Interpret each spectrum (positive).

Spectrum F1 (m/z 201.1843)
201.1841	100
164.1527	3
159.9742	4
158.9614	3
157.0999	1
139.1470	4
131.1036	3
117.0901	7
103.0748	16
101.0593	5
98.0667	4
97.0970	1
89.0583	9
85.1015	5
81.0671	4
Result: Ion C12H25O2+, likely [M+H]+ of C12H24O2; structure open. Confidence 0.93. Eluted at 6.3 min.
Annotated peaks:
201.1841 C12H25O2+ (precursor)
139.1470 C10H19+ loss of C2H6O2
117.0901 C6H13O2+ loss of C6H12
103.0748 C5H11O2+ loss of C7H14
101.0593 C5H9O2+
85.1015 C6H13+

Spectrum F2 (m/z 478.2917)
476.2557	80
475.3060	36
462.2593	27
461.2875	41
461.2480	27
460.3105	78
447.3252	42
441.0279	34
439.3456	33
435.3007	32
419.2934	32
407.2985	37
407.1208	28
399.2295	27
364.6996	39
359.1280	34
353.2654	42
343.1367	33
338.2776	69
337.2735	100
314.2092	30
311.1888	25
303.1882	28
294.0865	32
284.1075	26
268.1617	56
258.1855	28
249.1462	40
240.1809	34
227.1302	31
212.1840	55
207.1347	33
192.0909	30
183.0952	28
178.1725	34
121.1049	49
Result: LPE 18:2, C23H44NO7P, [M+H]+; lysophosphatidylethanolamine by its class-specific fragments. Eluted at 5.6 min.
Annotated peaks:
462.2593 C22H41NO7P+ loss of CH4
419.2934 C22H44O5P+ loss of CHNO2
399.2295 C21H36O5P+ loss of C2H9NO2
353.2654 C21H37O4+
337.2735 C21H37O3+
258.1855 C17H24NO+
249.1462 C15H21O3+

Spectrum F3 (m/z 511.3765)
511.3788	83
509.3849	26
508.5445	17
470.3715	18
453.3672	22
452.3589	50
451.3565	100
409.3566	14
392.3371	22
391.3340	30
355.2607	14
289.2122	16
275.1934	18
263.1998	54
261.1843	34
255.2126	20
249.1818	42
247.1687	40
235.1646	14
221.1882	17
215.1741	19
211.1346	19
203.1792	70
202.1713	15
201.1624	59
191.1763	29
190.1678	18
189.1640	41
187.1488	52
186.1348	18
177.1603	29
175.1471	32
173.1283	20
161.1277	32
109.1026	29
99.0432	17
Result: Ion formula C33H51O4+; adduct and structure open. Likely class: Prenol lipids. Confidence 0.97. Eluted at 8.1 min.
Annotated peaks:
511.3788 C33H51O4+ (precursor)
451.3565 C31H47O2+ loss of C2H4O2
391.3340 C29H43+
355.2607 C24H35O2+
263.1998 C17H27O2+
261.1843 C17H25O2+
247.1687 C16H23O2+
221.1882 C15H25O+
203.1792 C15H23+
201.1624 C15H21+
189.1640 C14H21+
187.1488 C14H19+
175.1471 C13H19+
99.0432 C5H7O2+

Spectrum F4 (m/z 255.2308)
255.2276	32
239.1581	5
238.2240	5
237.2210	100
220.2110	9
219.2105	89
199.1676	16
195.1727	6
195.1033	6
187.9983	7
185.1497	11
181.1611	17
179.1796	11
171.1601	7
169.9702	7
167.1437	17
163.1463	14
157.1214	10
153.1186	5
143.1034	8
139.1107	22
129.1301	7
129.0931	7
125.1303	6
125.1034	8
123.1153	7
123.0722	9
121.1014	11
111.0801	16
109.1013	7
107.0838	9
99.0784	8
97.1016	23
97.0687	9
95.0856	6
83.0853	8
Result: Ion formula C16H31O2+; adduct and structure open. Confidence 1.00. Eluted at 7.2 min.
Annotated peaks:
237.2210 C16H29O+ loss of H2O
219.2105 C16H27+ loss of 2 H2O
199.1676 C12H23O2+ loss of C4H8
195.1727 C13H23O+ loss of C3H8O
179.1796 C13H23+ loss of C3H8O2
167.1437 C11H19O+ loss of C5H12O
157.1214 C9H17O2+ loss of C7H14
139.1107 C9H15O+
121.1014 C9H13+
111.0801 C7H11O+
109.1013 C8H13+
97.1016 C7H13+
95.0856 C7H11+
83.0853 C6H11+

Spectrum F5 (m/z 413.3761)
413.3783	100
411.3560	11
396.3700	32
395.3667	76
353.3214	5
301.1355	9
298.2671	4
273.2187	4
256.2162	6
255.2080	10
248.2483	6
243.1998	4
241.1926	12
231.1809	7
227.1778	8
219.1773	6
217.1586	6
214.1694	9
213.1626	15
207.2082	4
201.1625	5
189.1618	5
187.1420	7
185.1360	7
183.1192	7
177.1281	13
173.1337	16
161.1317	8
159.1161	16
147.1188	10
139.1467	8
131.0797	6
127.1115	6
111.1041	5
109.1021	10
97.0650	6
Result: Ion formula C29H49O+; adduct and structure open. Likely class: Steroids and steroid derivatives. Confidence 1.00. Eluted at 8.5 min.
Annotated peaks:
413.3783 C29H49O+ (precursor)
395.3667 C29H47+ loss of H2O
353.3214 C26H41+ loss of C3H8O
273.2187 C19H29O+
227.1778 C17H23+
217.1586 C15H21O+
213.1626 C16H21+
201.1625 C15H21+
177.1281 C12H17O+
161.1317 C12H17+
159.1161 C12H15+
139.1467 C10H19+
127.1115 C8H15O+
109.1021 C8H13+
97.0650 C6H9O+

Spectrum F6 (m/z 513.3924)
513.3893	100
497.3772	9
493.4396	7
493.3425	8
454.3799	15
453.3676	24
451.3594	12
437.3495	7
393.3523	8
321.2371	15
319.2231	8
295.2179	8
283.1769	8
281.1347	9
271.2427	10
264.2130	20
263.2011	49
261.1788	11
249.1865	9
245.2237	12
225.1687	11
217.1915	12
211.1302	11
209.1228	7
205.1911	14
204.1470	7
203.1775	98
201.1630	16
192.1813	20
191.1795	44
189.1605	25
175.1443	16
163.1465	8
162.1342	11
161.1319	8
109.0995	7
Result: Ion formula C33H53O4+; adduct and structure open. Confidence 0.96. Eluted at 8.1 min.
Annotated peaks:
513.3893 C33H53O4+ (precursor)
451.3594 C31H47O2+ loss of C2H6O2
393.3523 C29H45+
271.2427 C20H31+
263.2011 C17H27O2+
249.1865 C16H25O2+
203.1775 C15H23+
201.1630 C15H21+
191.1795 C14H23+
161.1319 C12H17+

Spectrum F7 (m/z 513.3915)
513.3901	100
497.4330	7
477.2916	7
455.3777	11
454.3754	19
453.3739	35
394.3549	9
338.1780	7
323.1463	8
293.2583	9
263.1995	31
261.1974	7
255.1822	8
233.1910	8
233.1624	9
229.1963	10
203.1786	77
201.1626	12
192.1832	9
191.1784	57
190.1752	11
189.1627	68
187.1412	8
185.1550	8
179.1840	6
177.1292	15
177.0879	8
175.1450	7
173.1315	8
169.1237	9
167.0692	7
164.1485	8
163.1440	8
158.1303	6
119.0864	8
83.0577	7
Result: Ion formula C33H53O4+; adduct and structure open. Likely class: Prenol lipids. Confidence 0.99. Eluted at 9.1 min.
Annotated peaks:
513.3901 C33H53O4+ (precursor)
453.3739 C31H49O2+ loss of C2H4O2
263.1995 C17H27O2+
233.1910 C16H25O+
229.1963 C17H25+
203.1786 C15H23+
201.1626 C15H21+
191.1784 C14H23+
189.1627 C14H21+
173.1315 C13H17+
167.0692 C9H11O3+
119.0864 C9H11+

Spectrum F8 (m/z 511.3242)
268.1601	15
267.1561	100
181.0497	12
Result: Ion formula C26H48NaO8+; adduct and structure open. Confidence 0.98. Eluted at 3.0 min.
Annotated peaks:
267.1561 C13H24NaO4+
181.0497 C9H9O4+

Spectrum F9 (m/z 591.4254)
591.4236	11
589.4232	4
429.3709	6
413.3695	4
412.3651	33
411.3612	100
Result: Ion C35H59O7+, likely [M+H]+ of C35H58O7; structure open. Confidence 0.95. Eluted at 7.3 min.
Chance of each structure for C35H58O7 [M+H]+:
CCC(CCC(C)C1CCC2C3C(=O)C=C4CC(OC5OC(CO)C(O)C(O)C5O)CCC4(C)C3CCC12C)C(C)C (0.47)
none of these (0.53)
Annotated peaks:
591.4236 C35H59O7+ (precursor)
429.3709 C29H49O2+
411.3612 C29H47O+

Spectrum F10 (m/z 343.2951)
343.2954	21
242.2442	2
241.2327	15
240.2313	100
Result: Ion formula C19H39N2O3+; adduct and structure open. Likely class: Carboxylic acids and derivatives. Confidence 1.00. Eluted at 4.6 min.
Annotated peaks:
343.2954 C19H39N2O3+ (precursor)
240.2313 C15H30NO+

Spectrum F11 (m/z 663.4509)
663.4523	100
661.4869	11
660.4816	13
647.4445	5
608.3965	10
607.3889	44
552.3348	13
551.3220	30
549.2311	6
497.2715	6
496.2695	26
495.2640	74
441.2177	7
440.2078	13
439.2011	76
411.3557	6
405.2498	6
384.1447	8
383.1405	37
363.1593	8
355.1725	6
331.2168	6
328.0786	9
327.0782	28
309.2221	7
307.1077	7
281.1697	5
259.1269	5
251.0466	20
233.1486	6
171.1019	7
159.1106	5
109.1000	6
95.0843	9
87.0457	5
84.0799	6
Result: Formula C42H63O4P, ion [M+H]+. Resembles Tris(2,4-di-tert-butylphenyl)phosphate (c1(C(C)(C)C)ccc(OP(=O)(Oc2ccc(C(C)(C)C)cc2C(C)(C)C)Oc2ccc(C(C)(C)C)cc2C(C)(C)C)c(C(C)(C)C)c1) but not peak for peak; possibly an isomer. Class: Organic acids and derivatives / Organic phosphoric acids and derivatives. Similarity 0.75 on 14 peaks. Eluted at 9.4 min.
Annotated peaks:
663.4523 C42H64O4P+ (precursor)
607.3889 C38H56O4P+ loss of C4H8
495.2640 C30H40O4P+
439.2011 C26H32O4P+
383.1405 C22H24O4P+

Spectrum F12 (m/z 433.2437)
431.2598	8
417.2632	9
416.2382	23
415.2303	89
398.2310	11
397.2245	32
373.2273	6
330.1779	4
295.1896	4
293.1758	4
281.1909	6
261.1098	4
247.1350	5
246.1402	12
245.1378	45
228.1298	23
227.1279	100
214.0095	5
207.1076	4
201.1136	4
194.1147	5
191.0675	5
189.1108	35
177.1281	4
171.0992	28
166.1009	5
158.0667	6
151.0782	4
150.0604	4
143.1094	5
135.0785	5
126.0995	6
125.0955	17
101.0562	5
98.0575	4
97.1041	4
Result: Tentative composition C21H37O9+. Eluted at 4.3 min.
Annotated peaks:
415.2303 C21H35O8+ loss of H2O
397.2245 C21H33O7+ loss of 2 H2O
295.1896 C17H27O4+
281.1909 C20H25O+
245.1378 C12H21O5+
227.1279 C12H19O4+
189.1108 C9H17O4+
177.1281 C12H17O+
125.0955 C8H13O+

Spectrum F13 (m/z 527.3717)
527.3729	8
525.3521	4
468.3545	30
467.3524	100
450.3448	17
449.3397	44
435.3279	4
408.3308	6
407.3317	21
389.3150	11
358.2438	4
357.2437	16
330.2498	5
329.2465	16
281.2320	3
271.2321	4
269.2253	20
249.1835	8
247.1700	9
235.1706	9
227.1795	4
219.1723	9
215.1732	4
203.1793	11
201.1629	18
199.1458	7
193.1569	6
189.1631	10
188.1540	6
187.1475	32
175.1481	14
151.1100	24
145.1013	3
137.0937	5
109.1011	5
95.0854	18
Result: Ion formula C33H51O5+; adduct and structure open. Confidence 0.99. Eluted at 8.0 min.
Chance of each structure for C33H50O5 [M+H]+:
COC(=O)C12CCC3(C)C(=CCC4C5(C)CCC(=O)C(C)(C)C5CCC43C)C1CC(C)(C)C(OC(C)=O)C2 (0.06)
COC(=O)C12CCC(C)=C(C=CC34OC3(C)CCC3C(C)(C)C(OC(C)=O)CCC34C)C1CC(C)(C)CC2 (0.05)
none of these (0.89)
Annotated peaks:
527.3729 C33H51O5+ (precursor)
467.3524 C31H47O3+ loss of C2H4O2
449.3397 C31H45O2+ loss of C2H6O3
407.3317 C29H43O+
357.2437 C23H33O3+
329.2465 C22H33O2+
269.2253 C20H29+
249.1835 C16H25O2+
247.1700 C16H23O2+
235.1706 C15H23O2+
227.1795 C17H23+
219.1723 C15H23O+
203.1793 C15H23+
201.1629 C15H21+
193.1569 C13H21O+
189.1631 C14H21+
187.1475 C14H19+
175.1481 C13H19+
109.1011 C8H13+
95.0854 C7H11+

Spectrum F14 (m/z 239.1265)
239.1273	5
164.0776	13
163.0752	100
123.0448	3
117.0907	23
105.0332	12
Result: Ion C13H19O4+, likely [M+H]+ of C13H18O4; structure open. Likely class: Benzene and substituted derivatives. Confidence 0.98. Eluted at 4.1 min.
Chance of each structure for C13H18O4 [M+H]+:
1-(2-hydroxypropoxy)propan-2-yl benzoate, CC(O)COCC(C)OC(=O)c1ccccc1 (0.30)
3-(3-hydroxypropoxy)propyl benzoate, O=C(OCCCOCCCO)c1ccccc1 (0.12)
2-(2-hydroxypropoxy)propyl benzoate, CC(O)COC(C)COC(=O)c1ccccc1 (0.06)
1-(1-hydroxypropan-2-yloxy)propan-2-yl benzoate, CC(CO)OCC(C)OC(=O)c1ccccc1 (0.06)
2-(1-hydroxypropan-2-yloxy)propyl benzoate, CC(CO)OC(C)COC(=O)c1ccccc1 (0.03)
none of these (0.43)
Annotated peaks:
239.1273 C13H19O4+ (precursor)
163.0752 C10H11O2+ loss of C3H8O2
117.0907 C6H13O2+
105.0332 C7H5O+

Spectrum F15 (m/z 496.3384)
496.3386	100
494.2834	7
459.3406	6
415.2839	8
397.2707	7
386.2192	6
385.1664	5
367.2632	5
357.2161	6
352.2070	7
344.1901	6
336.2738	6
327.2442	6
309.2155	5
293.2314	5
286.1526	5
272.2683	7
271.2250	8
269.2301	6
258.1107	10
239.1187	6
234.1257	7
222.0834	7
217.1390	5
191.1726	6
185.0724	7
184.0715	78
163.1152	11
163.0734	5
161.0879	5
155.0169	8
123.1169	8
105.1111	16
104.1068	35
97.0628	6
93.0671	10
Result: Level 3: LPC 16:0 | C24H50NO7P | [M+H]+. Eluted at 5.9 min.
Annotated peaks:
496.3386 C24H51NO7P+ (precursor)
397.2707 C19H42O6P+ loss of C5H9NO
271.2250 C16H31O3+
184.0715 C5H15NO4P+
123.1169 C9H15+
104.1068 C5H14NO+

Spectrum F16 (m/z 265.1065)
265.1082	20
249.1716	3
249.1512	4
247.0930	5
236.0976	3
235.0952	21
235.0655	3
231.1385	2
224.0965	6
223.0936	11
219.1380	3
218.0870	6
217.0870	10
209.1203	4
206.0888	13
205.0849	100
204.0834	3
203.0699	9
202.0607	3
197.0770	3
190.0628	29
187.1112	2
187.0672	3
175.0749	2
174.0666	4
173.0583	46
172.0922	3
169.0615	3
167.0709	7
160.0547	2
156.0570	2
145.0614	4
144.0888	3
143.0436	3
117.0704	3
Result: Ion formula C14H17O5+; adduct and structure open. Confidence 1.00. Eluted at 3.1 min.
Annotated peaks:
265.1082 C14H17O5+ (precursor)
235.0952 C13H15O4+ loss of CH2O
217.0870 C13H13O3+ loss of CH4O2
205.0849 C12H13O3+ loss of C2H4O2
203.0699 C12H11O3+ loss of C2H6O2
173.0583 C11H9O2+ loss of C3H8O3
167.0709 C9H11O3+ loss of C5H6O2

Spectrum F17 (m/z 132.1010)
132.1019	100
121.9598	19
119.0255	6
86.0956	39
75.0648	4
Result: Ion C6H14NO2+, likely [M+H]+ of C6H13NO2; structure open. Likely class: Carboxylic acids and derivatives. Confidence 0.92. Eluted at 9.5 min.
Chance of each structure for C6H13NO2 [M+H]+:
Isoleucine, CCC(C)C(N)C(=O)O (0.30)
Leucine, CC(C)CC(N)C(=O)O (0.04)
none of these (0.66)
Annotated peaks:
132.1019 C6H14NO2+ (precursor)
86.0956 C5H12N+ loss of CH2O2

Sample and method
Instrument: maXis
Run type: blank
Study: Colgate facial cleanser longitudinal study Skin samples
